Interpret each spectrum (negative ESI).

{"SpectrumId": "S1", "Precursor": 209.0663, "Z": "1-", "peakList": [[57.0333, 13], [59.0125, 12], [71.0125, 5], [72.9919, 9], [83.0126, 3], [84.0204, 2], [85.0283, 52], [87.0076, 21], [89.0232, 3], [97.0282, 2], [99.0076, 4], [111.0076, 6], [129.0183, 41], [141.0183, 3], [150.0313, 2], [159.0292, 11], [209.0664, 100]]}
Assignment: Ion C7H13O7-, likely [M-H]- of C7H14O7; structure open. Retention time: 8.4 min. Collision energy 30.
Assigned peaks: 209.0664 C7H13O7- precursor; 159.0292 C6H7O5- loss of CH6O2; 141.0183 C6H5O4- loss of CH8O3; 129.0183 C5H5O4- loss of C2H8O3; 111.0076 C5H3O3- loss of C2H10O4; 99.0076 C4H3O3-; 97.0282 C5H5O2-; 89.0232 C3H5O3-; 87.0076 C3H3O3-; 85.0283 C4H5O2-; 83.0126 C4H3O2-; 72.9919 C2HO3-; 71.0125 C3H3O2-; 59.0125 C2H3O2-; 57.0333 C3H5O-
Chance of each structure for C7H14O7 [M-H]-: 2,4,5,6-tetrahydroxy-3-methoxyhexanoic acid, COC(C(O)C(=O)O)C(O)C(O)CO (in silico) (0.12); COC(CO)C(O)C(O)C(O)C(=O)O (in silico) (0.03); not listed (0.85)

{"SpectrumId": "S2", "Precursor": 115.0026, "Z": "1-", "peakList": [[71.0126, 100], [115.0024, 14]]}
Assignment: Ion formula C4H3O4-; adduct and structure open. Possibly formed in the source. Retention time: 8.4 min. Collision energy 30.
Assigned peaks: 115.0024 C4H3O4- precursor; 71.0126 C3H3O2- loss of CO2

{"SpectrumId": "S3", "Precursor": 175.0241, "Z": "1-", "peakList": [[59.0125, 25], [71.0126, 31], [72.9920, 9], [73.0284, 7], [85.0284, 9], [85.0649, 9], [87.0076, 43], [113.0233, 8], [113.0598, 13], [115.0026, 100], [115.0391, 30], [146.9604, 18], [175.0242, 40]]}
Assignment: Level 3: C6H8O6 | [M-H]- | Ascorbic acid or isomer | O=C1OC(C(O)CO)C(O)=C1O The spectrum does not separate it from OCC(O)c1oc(O)c(O)c1O. Class: Organoheterocyclic compounds / Dihydrofurans. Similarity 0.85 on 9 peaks. Retention time: 8.3 min. Collision energy 30.
Assigned peaks: 175.0242 C6H7O6- precursor; 115.0026 C4H3O4- loss of C2H4O2; 113.0233 C5H5O3- loss of CH2O3; 87.0076 C3H3O3- loss of C3H4O3; 85.0284 C4H5O2- loss of C2H2O4; 73.0284 C3H5O2-; 72.9920 C2HO3-; 71.0126 C3H3O2-; 59.0125 C2H3O2-

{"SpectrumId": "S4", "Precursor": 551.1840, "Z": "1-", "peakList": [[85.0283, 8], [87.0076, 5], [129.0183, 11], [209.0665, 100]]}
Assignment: Unassigned. Retention time: 8.3 min. Collision energy 30.

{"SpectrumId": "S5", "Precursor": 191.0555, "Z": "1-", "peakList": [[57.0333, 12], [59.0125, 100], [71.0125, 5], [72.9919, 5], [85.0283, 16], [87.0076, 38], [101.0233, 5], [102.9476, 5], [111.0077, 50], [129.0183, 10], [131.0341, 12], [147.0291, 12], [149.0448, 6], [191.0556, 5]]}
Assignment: Ion formula C7H11O6-; adduct and structure open. Retention time: 8.4 min. Collision energy 30.
Assigned peaks: 191.0556 C7H11O6- precursor; 149.0448 C5H9O5- loss of C2H2O; 147.0291 C5H7O5- loss of C2H4O; 131.0341 C5H7O4- loss of C2H4O2; 129.0183 C5H5O4- loss of C2H6O2; 111.0077 C5H3O3- loss of C2H8O3; 101.0233 C4H5O3- loss of C3H6O3; 87.0076 C3H3O3-; 85.0283 C4H5O2-; 72.9919 C2HO3-; 71.0125 C3H3O2-; 59.0125 C2H3O2-; 57.0333 C3H5O-

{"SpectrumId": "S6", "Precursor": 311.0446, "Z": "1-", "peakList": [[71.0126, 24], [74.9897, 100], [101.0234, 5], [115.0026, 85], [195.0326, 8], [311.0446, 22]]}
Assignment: Ion C10H15O9S-, likely [M-H]- of C10H16O9S; structure open. Retention time: 8.4 min. Collision energy 30.
Assigned peaks: 311.0446 C10H15O9S- precursor; 195.0326 C6H11O5S-; 115.0026 C4H3O4-; 101.0234 C4H5O3-; 74.9897 C2H3OS-; 71.0126 C3H3O2-
Chance of each structure for C10H16O9S [M-H]-: O=C(O)CC(SC1OC(CO)C(O)C(O)C1O)C(=O)O (in silico) (0.22); not listed (0.78)

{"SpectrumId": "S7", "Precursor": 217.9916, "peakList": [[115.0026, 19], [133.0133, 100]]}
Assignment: Unassigned. Retention time: 8.4 min. Collision energy 30.

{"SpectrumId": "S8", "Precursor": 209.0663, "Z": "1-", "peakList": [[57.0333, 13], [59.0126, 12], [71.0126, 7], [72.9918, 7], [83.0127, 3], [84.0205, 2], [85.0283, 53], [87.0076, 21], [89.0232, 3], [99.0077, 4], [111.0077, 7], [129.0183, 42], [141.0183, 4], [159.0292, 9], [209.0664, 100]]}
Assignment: Ion C7H13O7-, likely [M-H]- of C7H14O7; structure open. Retention time: 8.3 min. Collision energy 30.
Assigned peaks: 209.0664 C7H13O7- precursor; 159.0292 C6H7O5- loss of CH6O2; 141.0183 C6H5O4- loss of CH8O3; 129.0183 C5H5O4- loss of C2H8O3; 111.0077 C5H3O3- loss of C2H10O4; 99.0077 C4H3O3-; 89.0232 C3H5O3-; 87.0076 C3H3O3-; 85.0283 C4H5O2-; 83.0127 C4H3O2-; 72.9918 C2HO3-; 71.0126 C3H3O2-; 59.0126 C2H3O2-; 57.0333 C3H5O-
Chance of each structure for C7H14O7 [M-H]-: 2,4,5,6-tetrahydroxy-3-methoxyhexanoic acid, COC(C(O)C(=O)O)C(O)C(O)CO (in silico) (0.12); COC(CO)C(O)C(O)C(O)C(=O)O (in silico) (0.03); not listed (0.85)

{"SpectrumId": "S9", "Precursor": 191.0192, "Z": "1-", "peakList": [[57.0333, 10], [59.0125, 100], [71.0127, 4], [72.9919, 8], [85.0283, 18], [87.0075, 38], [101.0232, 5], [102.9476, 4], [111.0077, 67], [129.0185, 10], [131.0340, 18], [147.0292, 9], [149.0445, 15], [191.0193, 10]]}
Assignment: Ion formula C6H7O7-; adduct and structure open. Retention time: 8.3 min. Collision energy 30.
Assigned peaks: 191.0193 C6H7O7- precursor; 147.0292 C5H7O5- loss of CO2; 129.0185 C5H5O4- loss of CH2O3; 111.0077 C5H3O3- loss of CH4O4; 101.0232 C4H5O3- loss of C2H2O4; 87.0075 C3H3O3-; 85.0283 C4H5O2-; 72.9919 C2HO3-; 71.0127 C3H3O2-; 59.0125 C2H3O2-; 57.0333 C3H5O-

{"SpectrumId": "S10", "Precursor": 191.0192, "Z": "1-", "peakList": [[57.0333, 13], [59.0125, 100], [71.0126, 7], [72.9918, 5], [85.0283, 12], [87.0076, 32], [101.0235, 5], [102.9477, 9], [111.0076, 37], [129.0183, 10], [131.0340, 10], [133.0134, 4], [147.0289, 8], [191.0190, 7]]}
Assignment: Ion formula C6H7O7-; adduct and structure open. Retention time: 8.4 min. Collision energy 30.
Assigned peaks: 191.0190 C6H7O7- precursor; 147.0289 C5H7O5- loss of CO2; 133.0134 C4H5O5- loss of C2H2O2; 129.0183 C5H5O4- loss of CH2O3; 111.0076 C5H3O3- loss of CH4O4; 101.0235 C4H5O3- loss of C2H2O4; 87.0076 C3H3O3-; 85.0283 C4H5O2-; 72.9918 C2HO3-; 71.0126 C3H3O2-; 59.0125 C2H3O2-; 57.0333 C3H5O-

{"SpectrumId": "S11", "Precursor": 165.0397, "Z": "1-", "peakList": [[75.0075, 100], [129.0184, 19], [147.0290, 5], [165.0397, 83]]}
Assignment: Ion formula C5H9O6-; adduct and structure open. Likely class: Organooxygen compounds. Retention time: 8.3 min. Collision energy 30.
Assigned peaks: 165.0397 C5H9O6- precursor; 147.0290 C5H7O5- loss of H2O; 129.0184 C5H5O4- loss of 2 H2O; 75.0075 C2H3O3- loss of C3H6O3

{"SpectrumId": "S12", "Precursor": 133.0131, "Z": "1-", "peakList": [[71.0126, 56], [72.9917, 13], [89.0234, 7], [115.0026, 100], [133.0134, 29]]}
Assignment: Ion formula C4H5O5-; adduct and structure open. Retention time: 8.4 min. Collision energy 30.
Assigned peaks: 133.0134 C4H5O5- precursor; 115.0026 C4H3O4- loss of H2O; 89.0234 C3H5O3- loss of CO2; 72.9917 C2HO3- loss of C2H4O2; 71.0126 C3H3O2- loss of CH2O3

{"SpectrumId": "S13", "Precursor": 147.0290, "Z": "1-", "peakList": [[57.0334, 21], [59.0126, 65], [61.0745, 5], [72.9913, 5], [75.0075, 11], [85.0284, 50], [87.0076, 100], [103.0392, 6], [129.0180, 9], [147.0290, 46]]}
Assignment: Ion formula C5H7O5-; adduct and structure open. Retention time: 8.3 min. Collision energy 30.
Assigned peaks: 147.0290 C5H7O5- precursor; 129.0180 C5H5O4- loss of H2O; 103.0392 C4H7O3- loss of CO2; 87.0076 C3H3O3- loss of C2H4O2; 85.0284 C4H5O2- loss of CH2O3; 75.0075 C2H3O3- loss of C3H4O2; 72.9913 C2HO3- loss of C3H6O2; 59.0126 C2H3O2- loss of C3H4O3; 57.0334 C3H5O- loss of C2H2O4

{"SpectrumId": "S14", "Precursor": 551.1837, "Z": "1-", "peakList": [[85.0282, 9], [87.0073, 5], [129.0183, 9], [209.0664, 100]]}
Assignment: Unknown. Retention time: 8.4 min. Collision energy 30.

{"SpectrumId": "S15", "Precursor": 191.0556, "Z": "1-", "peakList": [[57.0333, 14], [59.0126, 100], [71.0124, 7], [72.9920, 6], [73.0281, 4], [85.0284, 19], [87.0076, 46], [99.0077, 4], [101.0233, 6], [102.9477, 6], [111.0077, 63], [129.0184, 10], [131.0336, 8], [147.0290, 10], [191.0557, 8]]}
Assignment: Ion C7H11O6-, likely [M-H]- of C7H12O6; structure open. Retention time: 8.4 min. Collision energy 30.
Assigned peaks: 191.0557 C7H11O6- precursor; 147.0290 C5H7O5- loss of C2H4O; 131.0336 C5H7O4- loss of C2H4O2; 129.0184 C5H5O4- loss of C2H6O2; 111.0077 C5H3O3- loss of C2H8O3; 101.0233 C4H5O3- loss of C3H6O3; 99.0077 C4H3O3- loss of C3H8O3; 87.0076 C3H3O3-; 85.0284 C4H5O2-; 73.0281 C3H5O2-; 72.9920 C2HO3-; 71.0124 C3H3O2-; 59.0126 C2H3O2-; 57.0333 C3H5O-

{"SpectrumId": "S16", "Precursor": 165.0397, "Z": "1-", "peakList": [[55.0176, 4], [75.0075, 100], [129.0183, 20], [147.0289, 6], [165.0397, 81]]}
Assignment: Ion formula C5H9O6-; adduct and structure open. Likely class: Organooxygen compounds. Retention time: 8.3 min. Collision energy 30.
Assigned peaks: 165.0397 C5H9O6- precursor; 147.0289 C5H7O5- loss of H2O; 129.0183 C5H5O4- loss of 2 H2O; 75.0075 C2H3O3- loss of C3H6O3; 55.0176 C3H3O-

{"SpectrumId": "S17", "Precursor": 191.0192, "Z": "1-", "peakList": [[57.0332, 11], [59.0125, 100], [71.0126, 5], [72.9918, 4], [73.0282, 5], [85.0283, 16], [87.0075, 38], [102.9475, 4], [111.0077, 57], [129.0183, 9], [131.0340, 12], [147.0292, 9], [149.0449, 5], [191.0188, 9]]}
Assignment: Ion formula C6H7O7-; adduct and structure open. Retention time: 8.4 min. Collision energy 30.
Assigned peaks: 191.0188 C6H7O7- precursor; 147.0292 C5H7O5- loss of CO2; 129.0183 C5H5O4- loss of CH2O3; 111.0077 C5H3O3- loss of CH4O4; 87.0075 C3H3O3-; 85.0283 C4H5O2-; 73.0282 C3H5O2-; 72.9918 C2HO3-; 71.0126 C3H3O2-; 59.0125 C2H3O2-; 57.0332 C3H5O-

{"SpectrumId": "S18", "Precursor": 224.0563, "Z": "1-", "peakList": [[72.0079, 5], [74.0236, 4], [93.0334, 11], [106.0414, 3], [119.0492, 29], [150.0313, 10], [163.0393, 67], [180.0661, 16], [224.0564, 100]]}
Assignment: Ion formula C10H10NO5-; adduct and structure open. Likely class: Carboxylic acids and derivatives. Retention time: 8.3 min. Collision energy 30.
Assigned peaks: 224.0564 C10H10NO5- precursor; 180.0661 C9H10NO3- loss of CO2; 163.0393 C9H7O3- loss of CH3NO2; 119.0492 C8H7O-; 93.0334 C6H5O-; 74.0236 C2H4NO2-; 72.0079 C2H2NO2-

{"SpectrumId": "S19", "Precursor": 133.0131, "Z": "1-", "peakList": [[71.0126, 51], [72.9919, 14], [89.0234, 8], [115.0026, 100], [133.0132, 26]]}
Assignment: Ion formula C4H5O5-; adduct and structure open. Retention time: 8.3 min. Collision energy 30.
Assigned peaks: 133.0132 C4H5O5- precursor; 115.0026 C4H3O4- loss of H2O; 89.0234 C3H5O3- loss of CO2; 72.9919 C2HO3- loss of C2H4O2; 71.0126 C3H3O2- loss of CH2O3

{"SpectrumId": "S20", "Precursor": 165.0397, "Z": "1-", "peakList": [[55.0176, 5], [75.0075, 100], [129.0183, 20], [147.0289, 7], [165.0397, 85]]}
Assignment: Ion formula C5H9O6-; adduct and structure open. Likely class: Organooxygen compounds. Retention time: 8.4 min. Collision energy 30.
Assigned peaks: 165.0397 C5H9O6- precursor; 147.0289 C5H7O5- loss of H2O; 129.0183 C5H5O4- loss of 2 H2O; 75.0075 C2H3O3- loss of C3H6O3; 55.0176 C3H3O-

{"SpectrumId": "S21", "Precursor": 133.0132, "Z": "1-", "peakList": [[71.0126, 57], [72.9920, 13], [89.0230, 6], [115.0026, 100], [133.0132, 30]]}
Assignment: Level 2: Malic acid | C4H6O5 | [M-H]- | O=C(O)CC(O)C(=O)O A positional isomer or stereoisomer could give the same spectrum. Belongs to Organic acids and derivatives > Hydroxy acids and derivatives. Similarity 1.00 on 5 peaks. Retention time: 8.4 min. Collision energy 30.
Assigned peaks: 133.0132 C4H5O5- precursor; 115.0026 C4H3O4- loss of H2O; 89.0230 C3H5O3- loss of CO2; 72.9920 C2HO3- loss of C2H4O2; 71.0126 C3H3O2- loss of CH2O3

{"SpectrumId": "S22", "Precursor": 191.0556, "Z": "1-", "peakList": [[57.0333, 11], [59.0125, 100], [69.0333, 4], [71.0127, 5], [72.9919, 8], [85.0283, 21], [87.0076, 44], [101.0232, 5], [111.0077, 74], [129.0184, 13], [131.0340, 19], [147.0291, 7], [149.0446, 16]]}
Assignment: Ion formula C7H11O6-; adduct and structure open. Retention time: 8.3 min. Collision energy 30.
Assigned peaks: 149.0446 C5H9O5- loss of C2H2O; 147.0291 C5H7O5- loss of C2H4O; 131.0340 C5H7O4- loss of C2H4O2; 129.0184 C5H5O4- loss of C2H6O2; 111.0077 C5H3O3- loss of C2H8O3; 101.0232 C4H5O3- loss of C3H6O3; 87.0076 C3H3O3-; 85.0283 C4H5O2-; 72.9919 C2HO3-; 71.0127 C3H3O2-; 69.0333 C4H5O-; 59.0125 C2H3O2-; 57.0333 C3H5O-

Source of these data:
Organism: Arabidopsis thaliana
Mass spectrometer: Thermo Q Exactive HF hybrid Orbitrap
Preparation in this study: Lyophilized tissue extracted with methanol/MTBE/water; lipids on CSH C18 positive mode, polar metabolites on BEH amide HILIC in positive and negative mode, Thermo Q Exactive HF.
Method: HILIC amide, negative mode
Material: plant tissue
Data set: Arabidopsis Nit1 knockout metabolomics
Repository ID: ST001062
